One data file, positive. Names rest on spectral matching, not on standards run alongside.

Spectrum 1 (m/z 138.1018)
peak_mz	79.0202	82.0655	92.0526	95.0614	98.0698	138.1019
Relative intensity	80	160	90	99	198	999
annotation	-	C5H8N+ loss of C2H4N2	-	-	C4H8N3+ loss of C3H4	C7H12N3+ (precursor)
Annotation: Ion C7H12N3+, likely [M+H]+ of C7H11N3; structure open. (p = 0.92). Retention time: 9.2 min.
Candidates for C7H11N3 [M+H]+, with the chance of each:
6-methylidene-1,2,5,9-tetrahydro-1,3,5-triazonine, C=C1C=CCNCN=CN1, p=15%
5-methyl-3,4,6,7-tetrahydroimidazo[4,5-c]pyridine, CN1CCc2nc[nH]c2C1, p=3%
not listed, p=82%

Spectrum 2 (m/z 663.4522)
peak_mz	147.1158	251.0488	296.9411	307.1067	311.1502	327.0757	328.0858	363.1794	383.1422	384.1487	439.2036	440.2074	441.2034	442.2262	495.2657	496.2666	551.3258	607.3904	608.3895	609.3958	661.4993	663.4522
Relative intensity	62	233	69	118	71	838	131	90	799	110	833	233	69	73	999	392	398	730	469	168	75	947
annotation	-	-	-	-	-	C18H16O4P+	-	-	C22H24O4P+	C22H25O4P+•	C26H32O4P+	-	-	-	C30H40O4P+	-	C34H48O4P+	C38H56O4P+ loss of C4H8	-	-	-	C42H64O4P+ (precursor)
Annotation: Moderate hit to Tris(2,4-di-tert-butylphenyl)phosphate, CC(C)(C)c1ccc(OP(=O)(Oc2ccc(C(C)(C)C)cc2C(C)(C)C)Oc2ccc(C(C)(C)C)cc2C(C)(C)C)c(C(C)(C)C)c1; C42H63O4P as [M+H]+. The formula is firmer than the structure. Retention time: 9.6 min.

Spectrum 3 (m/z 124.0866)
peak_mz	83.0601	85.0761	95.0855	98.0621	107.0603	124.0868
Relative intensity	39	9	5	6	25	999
annotation	C4H7N2+ loss of C2H3N	C4H9N2+ loss of C2HN	-	-	C6H7N2+ loss of NH3	C6H10N3+ (precursor)
Annotation: The ion is C6H10N3+. (p = 1.00). Retention time: 9.7 min.

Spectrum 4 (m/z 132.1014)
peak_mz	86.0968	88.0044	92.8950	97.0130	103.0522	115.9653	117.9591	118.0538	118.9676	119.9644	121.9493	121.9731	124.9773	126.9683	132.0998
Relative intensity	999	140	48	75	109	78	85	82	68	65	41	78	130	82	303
annotation	C5H12N+ loss of CH2O2	-	-	-	-	-	-	-	-	-	-	-	-	-	-
Annotation: Ion C6H14NO2+, likely [M+H]+ of C6H13NO2; structure open. Likely class: Carboxylic acids and derivatives. (p = 0.93). Retention time: 9.8 min.

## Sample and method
Study organism: Homo sapiens
Acquired on: maXis
Method: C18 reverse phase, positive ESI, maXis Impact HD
Strain: Acinetobacter radioresistens SK82
Material: culture supernatant
Setting: aerobic
Medium: brain heart infusion broth
Extract: SPE, 100% methanol elution
Title: HMP cultures full set
